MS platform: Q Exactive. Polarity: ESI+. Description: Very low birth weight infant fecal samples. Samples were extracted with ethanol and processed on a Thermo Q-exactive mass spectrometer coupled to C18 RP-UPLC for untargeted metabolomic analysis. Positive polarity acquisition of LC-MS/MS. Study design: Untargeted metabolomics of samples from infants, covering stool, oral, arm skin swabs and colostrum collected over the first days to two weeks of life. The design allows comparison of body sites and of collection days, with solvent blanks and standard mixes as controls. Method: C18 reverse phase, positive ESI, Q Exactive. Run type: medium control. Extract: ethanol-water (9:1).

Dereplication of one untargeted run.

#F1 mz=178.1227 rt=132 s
178.123	100	C11H16NO+ precursor
119.049	40	C8H7O+ (C3H9N lost)
58.066	19	C3H8N+
91.054	11	C7H7+ (C4H9NO lost)
120.052	4
133.101	3	C10H13+ (CH3NO lost)
161.096	2	C11H13O+ (NH3 lost)
105.070	2	C8H9+ (C3H7NO lost)
93.070	2	C7H9+ (C4H7NO lost)
105.034	2	C7H5O+ (C4H11N lost)
119.086	2	C9H11+ (C2H5NO lost)
97.029	2
73.029	2
107.086	2	C8H11+ (C3H5NO lost)
124.046	2
121.101	2	C9H13+ (C2H3NO lost)
59.073	1
121.065	1
ID: The ion is C11H16NO+. (p = 1.00).
Structure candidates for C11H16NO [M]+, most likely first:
- (2-formylphenyl)methyl-trimethylazanium, C[N+](C)(C)Cc1ccccc1C=O: 16%
- trimethyl(phenacyl)azanium, C[N+](C)(C)CC(=O)c1ccccc1: 9%
- (3-formylphenyl)methyl-trimethylazanium, C[N+](C)(C)Cc1cccc(C=O)c1: 6%
- not listed: 69%

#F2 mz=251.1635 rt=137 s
251.164	100	C15H23O3+ precursor
101.060	95	C5H9O2+
169.122	91	C10H17O2+ (C5H6O lost)
133.101	79	C10H13+
135.117	70	C10H15+
109.101	66	C8H13+
93.070	62	C7H9+
151.112	56	C10H15O+
111.080	43	C7H11O+
197.012	41
123.080	41	C8H11O+
85.065	41	C5H9O+
125.096	39	C8H13O+
193.159	39	C13H21O+ (C2H2O2 lost)
233.154	36	C15H21O2+ (H2O lost)
175.148	33	C13H19+ (C2H4O3 lost)
119.086	33	C9H11+
175.112	32	C12H15O+ (C3H8O2 lost)
ID: The ion is C15H23O3+. (p = 1.00)

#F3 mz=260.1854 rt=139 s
207.138	100	C13H19O2+ (2 H2O + NH3 lost)
225.149	69	C13H21O3+ (H2O + NH3 lost)
137.096	25	C9H13O+
208.141	16
226.152	12
189.127	11	C13H17O+ (H9NO3 lost)
99.044	10	C5H7O2+
149.096	10	C10H13O+
71.049	9	C4H7O+
165.128	6	C11H17O+ (C2H9NO3 lost)
75.044	5	C3H7O2+
147.117	4	C11H15+
97.065	4
95.086	3
127.075	3
119.086	3
107.086	3
138.099	3
ID: C13H26NO4+; most likely C13H22O4 as [M+NH4]+. No structure assigned. (p = 0.99)

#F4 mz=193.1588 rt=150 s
107.086	100	C8H11+ (C5H10O lost)
135.117	76	C10H15+ (C3H6O lost)
175.148	59	C13H19+ (H2O lost)
133.101	56	C10H13+ (C3H8O lost)
105.070	53	C8H9+ (C5H12O lost)
193.159	35	C13H21O+ precursor
135.044	31
119.086	29	C9H11+ (C4H10O lost)
105.034	24
161.060	20
93.070	20	C7H9+
133.065	20
71.049	19	C4H7O+
95.086	16	C7H11+ (C6H10O lost)
134.105	15
147.117	15	C11H15+ (C2H6O lost)
135.081	12	C9H11O+ (C4H10 lost)
108.089	11
ID: The ion is C13H21O+. (p = 1.00)

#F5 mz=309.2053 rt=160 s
101.060	100	C5H9O2+
290.211	31
309.202	23
99.044	23	C5H7O2+
149.060	15	C9H9O2+
135.080	13	C9H11O+
291.195	12	C18H27O3+ (H2O lost)
123.081	12	C8H11O+
273.184	11	C18H25O2+ (2 H2O lost)
107.086	11	C8H11+
137.096	11	C9H13O+
93.070	10	C7H9+
145.101	10	C11H13+
59.050	9	C3H7O+
147.117	9	C11H15+
95.085	9	C7H11+
81.070	9	C6H9+
109.101	9	C8H13+
ID: The ion is C18H29O4+. (p = 0.97)

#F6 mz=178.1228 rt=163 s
178.123	100	C11H16NO+ precursor
119.049	42	C8H7O+ (C3H9N lost)
58.066	18	C3H8N+
91.054	11	C7H7+ (C4H9NO lost)
133.101	5	C10H13+ (CH3NO lost)
105.034	4	C7H5O+ (C4H11N lost)
120.053	4
119.086	2	C9H11+ (C2H5NO lost)
73.029	2
105.070	2
121.101	2
59.073	1
161.096	1
161.060	1
81.070	1
159.117	1
93.070	1
95.086	1
ID: The ion is C11H16NO+. (p = 1.00).
Structure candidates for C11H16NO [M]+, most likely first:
- (2-formylphenyl)methyl-trimethylazanium, C[N+](C)(C)Cc1ccccc1C=O: 16%
- trimethyl(phenacyl)azanium, C[N+](C)(C)CC(=O)c1ccccc1: 9%
- (3-formylphenyl)methyl-trimethylazanium, C[N+](C)(C)Cc1cccc(C=O)c1: 6%
- not listed: 69%

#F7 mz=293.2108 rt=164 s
107.086	100	C8H11+
123.081	86	C8H11O+
127.112	78	C8H15O+
125.096	75	C8H13O+
71.050	74	C4H7O+
275.201	72	C18H27O2+ (H2O lost)
105.070	68	C8H9+
193.159	67	C13H21O+
99.044	62	C5H7O2+
133.101	61	C10H13+
93.070	52	C7H9+
109.101	51	C8H13+
147.117	49	C11H15+
151.112	48	C10H15O+
155.107	47	C9H15O2+
293.210	47	C18H29O3+ precursor
119.086	45	C9H11+
95.086	45	C7H11+
ID: The ion is C18H29O3+. (p = 1.00)

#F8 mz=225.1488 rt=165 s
119.049	100	C8H7O+
163.076	47	C10H11O2+ (C3H10O lost)
225.149	20	C13H21O3+ precursor
155.107	18	C9H15O2+ (C4H6O lost)
85.065	16	C5H9O+
120.053	10
99.044	8	C5H7O2+
109.065	8	C7H9O+
123.081	7	C8H11O+
164.079	6
207.138	6	C13H19O2+ (H2O lost)
107.086	6	C8H11+
71.050	6	C4H7O+
133.101	4
149.096	4
140.083	4
93.070	3
91.054	3
ID: The ion is C13H21O3+. (p = 1.00)

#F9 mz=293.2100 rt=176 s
275.200	100	C18H27O2+ (H2O lost)
107.086	87	C8H11+
95.086	82	C7H11+
293.210	81	C18H29O3+ precursor
127.112	75	C8H15O+
151.112	68	C10H15O+
99.044	64	C5H7O2+
93.070	64	C7H9+
133.101	64	C10H13+
71.050	62	C4H7O+
81.070	61	C6H9+
149.097	61	C10H13O+
105.070	60	C8H9+
119.086	59	C9H11+
125.096	54	C8H13O+
145.101	54	C11H13+
95.049	53	C6H7O+
109.065	51	C7H9O+
ID: The ion is C18H29O3+. (p = 1.00)

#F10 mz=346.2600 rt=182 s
149.060	100	C9H9O2+
81.070	86	C6H9+
275.200	65	C18H27O2+ (H9NO3 lost)
67.055	64	C5H7+
233.079	61
93.070	59	C7H9+
95.086	59	C7H11+
181.050	56
150.063	52
293.211	50	C18H29O3+ (2 H2O + NH3 lost)
121.101	39	C9H13+
107.086	38	C8H11+
109.101	35	C8H13+
139.112	34	C9H15O+
69.070	34	C5H9+
125.096	33	C8H13O+
79.054	32	C6H7+
83.086	31	C6H11+
ID: C18H36NO5+; most likely C18H32O5 as [M+NH4]+. No structure assigned. (p = 0.95)

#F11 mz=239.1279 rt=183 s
163.076	100	C10H11O2+ (C3H8O2 lost)
105.034	95	C7H5O+
59.050	91	C3H7O+
164.079	13
106.037	8
117.091	6	C6H13O2+
57.034	5	C3H5O+
60.053	3
123.044	3
ID: C13H19O4+; most likely C13H18O4 as [M+H]+. No structure assigned. Class: Benzene and substituted derivatives. (p = 0.99).
Structure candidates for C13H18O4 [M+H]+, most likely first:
- 1-(1-hydroxypropan-2-yloxy)propan-2-yl benzoate, CC(CO)OCC(C)OC(=O)c1ccccc1: 5%
- 3-(3-hydroxypropoxy)propyl benzoate, O=C(OCCCOCCCO)c1ccccc1: 4%
- 1-(2-hydroxypropoxy)propan-2-yl benzoate, CC(O)COCC(C)OC(=O)c1ccccc1: 3%
- not listed: 88%

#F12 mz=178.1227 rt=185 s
178.123	100	C11H16NO+ precursor
119.049	38	C8H7O+ (C3H9N lost)
58.066	17	C3H8N+
105.034	13	C7H5O+ (C4H11N lost)
91.054	9	C7H7+ (C4H9NO lost)
121.028	7
120.053	3
131.002	3
149.012	2
119.086	2	C9H11+ (C2H5NO lost)
133.101	2	C10H13+ (CH3NO lost)
73.029	2
121.101	2	C9H13+ (C2H3NO lost)
59.073	2
131.086	2	C10H11+ (CH5NO lost)
105.070	1
93.070	1
161.133	1
ID: The ion is C11H16NO+. (p = 1.00).
Structure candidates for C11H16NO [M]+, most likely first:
- (2-formylphenyl)methyl-trimethylazanium, C[N+](C)(C)Cc1ccccc1C=O: 16%
- trimethyl(phenacyl)azanium, C[N+](C)(C)CC(=O)c1ccccc1: 9%
- (3-formylphenyl)methyl-trimethylazanium, C[N+](C)(C)Cc1cccc(C=O)c1: 6%
- not listed: 69%

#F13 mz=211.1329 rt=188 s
149.060	100	C9H9O2+ (C3H10O lost)
81.034	73	C5H5O+
193.122	60	C12H17O2+ (H2O lost)
105.034	58	C7H5O+
95.049	46	C6H7O+
211.133	40	C12H19O3+ precursor
83.086	37	C6H11+
107.086	26	C8H11+
81.070	24	C6H9+
83.049	24	C5H7O+
119.086	22	C9H11+ (C3H8O3 lost)
175.112	21	C12H15O+ (2 H2O lost)
133.101	21	C10H13+ (C2H6O3 lost)
135.117	19	C10H15+ (C2H4O3 lost)
105.070	19	C8H9+
157.101	19	C12H13+ (3 H2O lost)
93.070	18	C7H9+
91.054	17	C7H7+
ID: The ion is C12H19O3+. (p = 1.00)

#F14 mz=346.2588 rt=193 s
179.070	100	C10H11O3+
149.060	94	C9H9O2+
135.044	28	C8H7O2+
293.211	23	C18H29O3+ (2 H2O + NH3 lost)
105.034	17	C7H5O+
180.074	14
95.086	13	C7H11+
150.063	12
93.070	10	C7H9+
109.101	10	C8H13+
121.101	10	C9H13+
81.070	9	C6H9+
125.096	9	C8H13O+
107.086	9	C8H11+
275.200	7	C18H27O2+ (H9NO3 lost)
211.133	7
67.055	7	C5H7+
157.122	7	C9H17O2+
ID: C18H36NO5+; most likely C18H32O5 as [M+NH4]+. No structure assigned. (p = 0.93)

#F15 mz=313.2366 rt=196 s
163.075	100	C10H11O2+
105.034	30	C7H5O+
59.050	26	C3H7O+
168.951	17
295.226	17	C18H31O3+ (H2O lost)
277.216	14	C18H29O2+ (2 H2O lost)
99.080	11	C6H11O+
95.086	10	C7H11+
109.101	10	C8H13+
93.070	10	C7H9+
71.086	10	C5H11+
81.070	9	C6H9+
141.127	9	C9H17O+
102.017	8
67.055	8	C5H7+
107.086	7	C8H11+
120.028	7
133.101	7	C10H13+
ID: C18H33O4+; most likely C18H32O4 as [M+H]+. No structure assigned. (p = 0.72)

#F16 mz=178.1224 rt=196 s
178.123	100	C11H16NO+ precursor
119.049	72	C8H7O+ (C3H9N lost)
58.066	20	C3H8N+
91.054	11	C7H7+ (C4H9NO lost)
120.053	7
105.034	5	C7H5O+ (C4H11N lost)
135.044	2
121.101	2
73.029	2
105.070	2
133.101	2
93.070	2
59.073	1
ID: The ion is C11H16NO+. (p = 1.00).
Structure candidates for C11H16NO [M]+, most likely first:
- trimethyl(phenacyl)azanium, C[N+](C)(C)CC(=O)c1ccccc1: 36%
- (2-formylphenyl)methyl-trimethylazanium, C[N+](C)(C)Cc1ccccc1C=O: 6%
- (3-formylphenyl)methyl-trimethylazanium, C[N+](C)(C)Cc1cccc(C=O)c1: 5%
- not listed: 53%

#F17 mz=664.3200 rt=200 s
227.143	100	C16H19O+
95.049	85	C6H7O+
169.101	69	C13H13+
287.164	39	C18H23O3+
185.133	38	C14H17+
143.086	24	C11H11+
209.132	24	C16H17+
83.049	22	C5H7O+
141.070	19	C11H9+
129.070	18	C10H9+
117.070	17	C9H9+
79.054	16	C6H7+
157.101	16	C12H13+
228.147	15
183.117	15	C14H15+
91.054	15	C7H7+
167.086	15	C13H11+
131.086	15	C10H11+
ID: C30H50NO15+; most likely C30H46O15 as [M+NH4]+. No structure assigned. (p = 0.92)

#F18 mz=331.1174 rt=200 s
165.055	100	C9H9O3+
149.060	75	C9H9O2+
121.028	40	C7H5O2+
166.058	10
105.034	10	C7H5O+
150.063	7
122.032	3
ID: C18H19O6+; most likely C18H18O6 as [M+H]+. No structure assigned. Class: Benzene and substituted derivatives. (p = 0.96).
Structure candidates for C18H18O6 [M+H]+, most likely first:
- O=C(OCCOCCOC(=O)c1ccc(O)cc1)c1ccccc1 (in silico): 15%
- O=C(OCCOCCOC(=O)c1ccccc1O)c1ccccc1 (in silico): 3%
- not listed: 82%

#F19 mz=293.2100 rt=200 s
171.138	100	C10H19O2+
275.200	50	C18H27O2+ (H2O lost)
293.210	39	C18H29O3+ precursor
127.112	30	C8H15O+
95.086	23	C7H11+
149.096	21	C10H13O+
151.112	19	C10H15O+
57.070	17	C4H9+
155.107	17	C9H15O2+
81.070	16	C6H9+
133.101	16	C10H13+
107.086	16	C8H11+
71.049	15	C4H7O+
93.070	14	C7H9+
121.101	14	C9H13+
119.086	13	C9H11+
109.101	13	C8H13+
145.101	13	C11H13+
ID: The ion is C18H29O3+. (p = 1.00)

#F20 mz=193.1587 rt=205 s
135.117	100	C10H15+ (C3H6O lost)
93.070	53	C7H9+
175.148	25	C13H19+ (H2O lost)
136.120	12
107.086	10	C8H11+ (C5H10O lost)
119.086	9	C9H11+ (C4H10O lost)
105.034	7
133.101	7	C10H13+ (C3H8O lost)
81.070	6	C6H9+
135.044	5
59.050	5	C3H7O+
176.151	4
94.073	4
193.159	4	C13H21O+ precursor
105.070	4
95.086	3
91.054	2
ID: The ion is C13H21O+. (p = 1.00)

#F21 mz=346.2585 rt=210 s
265.216	100	C17H29O2+ (CH7NO3 lost)
293.211	40	C18H29O3+ (2 H2O + NH3 lost)
149.060	32	C9H9O2+
95.086	29	C7H11+
311.221	23	C18H31O4+ (H2O + NH3 lost)
81.070	23	C6H9+
109.101	21	C8H13+
266.219	19
67.055	18	C5H7+
139.112	16	C9H15O+
135.044	15	C8H7O2+
93.070	15	C7H9+
123.117	15	C9H15+
179.070	15	C10H11O3+
121.101	15	C9H13+
107.086	14	C8H11+
247.205	13	C17H27O+ (CH9NO4 lost)
275.200	12	C18H27O2+ (H9NO3 lost)
ID: C18H36NO5+; most likely C18H32O5 as [M+NH4]+. No structure assigned. (p = 0.96)

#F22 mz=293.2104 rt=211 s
275.200	100	C18H27O2+ (H2O lost)
163.112	94	C11H15O+
177.128	64	C12H17O+
293.211	63	C18H29O3+ precursor
107.049	63	C7H7O+
71.086	62	C5H11+
93.070	58	C7H9+
95.086	57	C7H11+
69.070	56	C5H9+
151.112	56	C10H15O+
99.080	51	C6H11O+
161.096	50	C11H13O+
81.070	48	C6H9+
133.101	43	C10H13+
67.055	43	C5H7+
229.195	37	C17H25+ (CH2O2 + H2O lost)
95.049	37	C6H7O+
79.054	36	C6H7+
ID: The ion is C18H29O3+. (p = 1.00)

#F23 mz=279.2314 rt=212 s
125.060	100	C7H9O2+
69.070	77	C5H9+
95.086	70	C7H11+
81.070	65	C6H9+
113.060	62	C6H9O2+
149.060	62
111.117	53	C8H15+
121.101	47	C9H13+
109.101	40	C8H13+
67.055	38	C5H7+
93.070	37	C7H9+
57.070	37	C4H9+
107.086	34	C8H11+
135.117	33	C10H15+
279.231	32	C18H31O2+ precursor
149.133	31	C11H17+
183.102	31
195.102	30
ID: The ion is C18H31O2+. (p = 1.00).
Structure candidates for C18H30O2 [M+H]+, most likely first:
- 7,11-diethyl-3-methyltrideca-2,4,10-trienoic acid, CCC(=CCCC(CC)CC=CC(C)=CC(=O)O)CC: 6%
- 3,7,10,11-tetramethyldodeca-2,6,10-trienyl acetate, CC(=O)OCC=C(C)CCC=C(C)CCC(C)=C(C)C: 5%
- not listed: 89%

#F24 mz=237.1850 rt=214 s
151.112	100	C10H15O+ (C5H10O lost)
127.112	78	C8H15O+
71.049	44	C4H7O+
133.101	39	C10H13+
107.086	30	C8H11+
155.107	30	C9H15O2+ (C6H10 lost)
81.070	28	C6H9+
145.101	27
109.101	24	C8H13+
109.065	24	C7H9O+
237.185	22	C15H25O2+ precursor
105.034	17	C7H5O+
69.070	17	C5H9+
95.086	16	C7H11+
123.117	15	C9H15+
93.070	15	C7H9+
143.107	15	C8H15O2+ (C7H10 lost)
105.070	14	C8H9+
ID: The ion is C15H25O2+. (p = 1.00)

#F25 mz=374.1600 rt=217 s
147.044	100	C9H7O2+
149.060	58	C9H9O2+
191.070	16	C11H11O3+
148.047	9
105.033	6	C7H5O+
150.063	6
211.096	4	C11H15O4+
118.050	2
139.075	2
ID: C20H24NO6+; most likely C20H20O6 as [M+NH4]+. No structure assigned. (p = 0.96)

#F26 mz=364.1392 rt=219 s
149.060	100	C9H9O2+
105.033	51	C7H5O+
181.049	42	C9H9O4+
150.063	10
182.053	4
106.037	4
ID: C18H22NO7+; most likely C18H18O7 as [M+NH4]+. No structure assigned. Class: Benzene and substituted derivatives. (p = 0.99)

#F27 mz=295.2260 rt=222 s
277.216	100	C18H29O2+ (H2O lost)
295.226	92	C18H31O3+ precursor
81.070	49	C6H9+
67.055	47	C5H7+
93.070	43	C7H9+
95.086	38	C7H11+
165.127	38	C11H17O+
109.101	33	C8H13+
107.085	33	C8H11+
97.101	28	C7H13+
125.096	28	C8H13O+
69.070	26	C5H9+
151.112	25	C10H15O+
79.054	24	C6H7+
121.101	24	C9H13+
278.219	24
85.101	23	C6H13+
83.086	22	C6H11+
ID: The ion is C18H31O3+. (p = 1.00)

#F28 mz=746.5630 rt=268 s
89.060	100	C4H9O2+
133.086	59	C6H13O3+
71.086	45	C5H11+
57.070	43	C4H9+
85.101	26	C6H13+
177.112	16	C8H17O4+
87.044	15	C4H7O2+
117.091	10	C6H13O2+
73.065	8	C4H9O+
69.070	6	C5H9+
447.347	5
90.063	4
111.117	4	C8H15+
131.070	4
97.101	4
134.089	4
83.086	4
99.117	3
ID: C37H80NO13+; most likely C37H76O13 as [M+NH4]+. No structure assigned. Class: Organooxygen compounds. (p = 0.98).
Structure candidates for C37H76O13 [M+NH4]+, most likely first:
- CCCCCCCCCCCCCOCCOCCOCCOCCOCCOCCOCCOCCOCCOCCOCCOCCO: 30%
- CC(C)CCCCCCCCCCOCCOCCOCCOCCOCCOCCOCCOCCOCCOCCOCCOCCO: 6%
- not listed: 64%

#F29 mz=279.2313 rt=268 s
81.070	100	C6H9+
95.086	87	C7H11+
149.023	86
67.055	73	C5H7+
279.232	68	C18H31O2+ precursor
109.101	60	C8H13+
57.070	56	C4H9+
183.138	43	C11H19O2+ (C7H12 lost)
69.070	39	C5H9+
169.122	39	C10H17O2+
123.117	33	C9H15+
71.086	33	C5H11+
121.101	30	C9H13+
93.070	29	C7H9+
135.117	28	C10H15+
107.086	27	C8H11+
153.127	26	C10H17O+
127.112	21	C8H15O+
ID: The ion is C18H31O2+. Class: Fatty Acyls. (p = 1.00)
